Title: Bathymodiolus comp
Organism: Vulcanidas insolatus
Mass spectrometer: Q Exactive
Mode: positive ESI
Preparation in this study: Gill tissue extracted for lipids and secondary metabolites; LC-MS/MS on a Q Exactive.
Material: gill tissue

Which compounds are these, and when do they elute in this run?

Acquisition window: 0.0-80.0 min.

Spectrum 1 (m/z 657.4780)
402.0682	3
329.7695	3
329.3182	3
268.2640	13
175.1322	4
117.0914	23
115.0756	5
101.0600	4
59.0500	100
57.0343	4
C33H68O12, seen as [M+H]+; assigned to PPG (11), CC(O)COC(C)COC(C)COC(C)COC(C)COC(C)COC(C)COC(C)COC(C)COC(C)COC(C)CO. Class: Organooxygen compounds. Retention 410 s.
Structure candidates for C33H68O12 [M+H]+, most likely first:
- 0.91 PPG (11), CC(O)COC(C)COC(C)COC(C)COC(C)COC(C)COC(C)COC(C)COC(C)COC(C)COC(C)CO
- 0.09 not listed
Assigned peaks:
- 117.0914 C6H13O2+
- 115.0756 C6H11O2+
- 59.0500 C3H7O+

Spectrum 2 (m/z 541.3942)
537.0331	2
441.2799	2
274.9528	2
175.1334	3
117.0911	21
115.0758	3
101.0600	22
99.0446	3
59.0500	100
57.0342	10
[M+H]+, C27H56O10, CC(O)COC(C)COC(C)COC(C)COC(C)COC(C)COC(C)COC(C)COC(C)CO, PPG (9) [level 2] Isomers are not excluded. Retention 333 s.
Assigned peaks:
- 175.1334 C9H19O3+
- 117.0911 C6H13O2+
- 115.0758 C6H11O2+
- 59.0500 C3H7O+
- 57.0342 C3H5O+

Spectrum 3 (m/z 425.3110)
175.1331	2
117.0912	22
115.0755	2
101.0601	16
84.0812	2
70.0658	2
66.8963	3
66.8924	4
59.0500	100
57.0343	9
[M+H]+ of PPG (7) (C21H44O8); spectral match. CC(O)COC(C)COC(C)COC(C)COC(C)COC(C)COC(C)CO. Belongs to Organic oxygen compounds / Organooxygen compounds. Retention 207 s.
Assigned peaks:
- 175.1331 C9H19O3+
- 117.0912 C6H13O2+
- 115.0755 C6H11O2+
- 59.0500 C3H7O+
- 57.0343 C3H5O+

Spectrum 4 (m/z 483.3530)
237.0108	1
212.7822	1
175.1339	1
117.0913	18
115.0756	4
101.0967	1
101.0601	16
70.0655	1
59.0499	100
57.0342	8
[M+H]+, C24H50O9, CC(COC(C)COC(C)COC(C)COC(C)CO)OCC(C)OCC(C)OCC(C)O, PPG (8) [level 2]. (Organic oxygen compounds > Organooxygen compounds). Retention 209 s.
Assigned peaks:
- 175.1339 C9H19O3+
- 117.0913 C6H13O2+
- 115.0756 C6H11O2+
- 101.0967 C6H13O+
- 59.0499 C3H7O+
- 57.0342 C3H5O+

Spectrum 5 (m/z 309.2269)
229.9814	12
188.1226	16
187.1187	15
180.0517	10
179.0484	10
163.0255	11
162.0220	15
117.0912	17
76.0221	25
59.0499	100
Likely formula C15H32O6 ([M+H]+, ion C15H33O6+). Class: Organooxygen compounds. Retention 155 s.
Structure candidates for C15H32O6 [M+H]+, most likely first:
- 0.11 PPG (5), CC(O)COC(C)COC(C)COC(C)COC(C)CO
- 0.89 not listed
Assigned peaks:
- 117.0912 C6H13O2+
- 59.0499 C3H7O+

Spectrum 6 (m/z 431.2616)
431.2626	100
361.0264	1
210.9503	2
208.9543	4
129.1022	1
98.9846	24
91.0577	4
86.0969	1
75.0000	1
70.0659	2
Composition C20H40NaO8+; not identified further. This ion alone may not settle the call. Retention 214 s.

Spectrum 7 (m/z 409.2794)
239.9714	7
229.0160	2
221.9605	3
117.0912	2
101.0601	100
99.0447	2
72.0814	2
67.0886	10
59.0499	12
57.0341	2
Composition C20H41O8+; not identified further. Retention 361 s.
Structure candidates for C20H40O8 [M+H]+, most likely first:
- 0.11 CC(=O)OCC(C)OCC(C)OCC(C)OCC(C)OCC(C)OCC(C)O (in silico)
- 0.08 CC(=O)OC(C)COC(C)COC(C)COC(C)COC(C)COC(C)CO (in silico)
- 0.81 not listed
Assigned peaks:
- 101.0601 C5H9O2+
- 59.0499 C3H7O+

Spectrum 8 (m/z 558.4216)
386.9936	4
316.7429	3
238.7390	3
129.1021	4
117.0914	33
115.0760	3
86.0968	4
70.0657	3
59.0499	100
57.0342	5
PPG (9), CC(O)COC(C)COC(C)COC(C)COC(C)COC(C)COC(C)COC(C)COC(C)CO or a close isomer (C27H56O10, [M+NH4]+). Class: Organooxygen compounds. Retention 214 s.
Structure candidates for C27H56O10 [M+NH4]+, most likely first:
- 0.48 PPG (9), CC(O)COC(C)COC(C)COC(C)COC(C)COC(C)COC(C)COC(C)COC(C)CO
- 0.52 not listed
Assigned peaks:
- 117.0914 C6H13O2+
- 59.0499 C3H7O+
- 57.0342 C3H5O+

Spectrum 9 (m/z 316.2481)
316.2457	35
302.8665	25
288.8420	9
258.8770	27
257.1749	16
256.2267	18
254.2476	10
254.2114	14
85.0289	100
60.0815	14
Lipid: CAR 10:0 (C17H33NO4, [M+H]+). Branching and the place of the chain on the backbone are not determined. Retention 165 s.
Assigned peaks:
- 316.2457 precursor
- 257.1749 C14H25O4+
- 254.2114 C15H28NO2+
- 85.0289 C4H5O2+
- 60.0815 C3H10N+

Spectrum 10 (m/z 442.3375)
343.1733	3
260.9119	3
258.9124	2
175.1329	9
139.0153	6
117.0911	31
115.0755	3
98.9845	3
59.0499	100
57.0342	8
PPG (7), CC(O)COC(C)COC(C)COC(C)COC(C)COC(C)COC(C)CO or a close isomer (C21H44O8, [M+NH4]+). Class: Organooxygen compounds. Retention 418 s.
Structure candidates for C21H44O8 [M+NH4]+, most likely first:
- 0.34 PPG (7), CC(O)COC(C)COC(C)COC(C)COC(C)COC(C)COC(C)CO
- 0.06 CC(O)COCC(C)OCC(C)OCC(C)OCC(C)OCC(C)OCC(C)O
- 0.60 not listed
Assigned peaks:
- 175.1329 C9H19O3+
- 117.0911 C6H13O2+
- 59.0499 C3H7O+
- 57.0342 C3H5O+
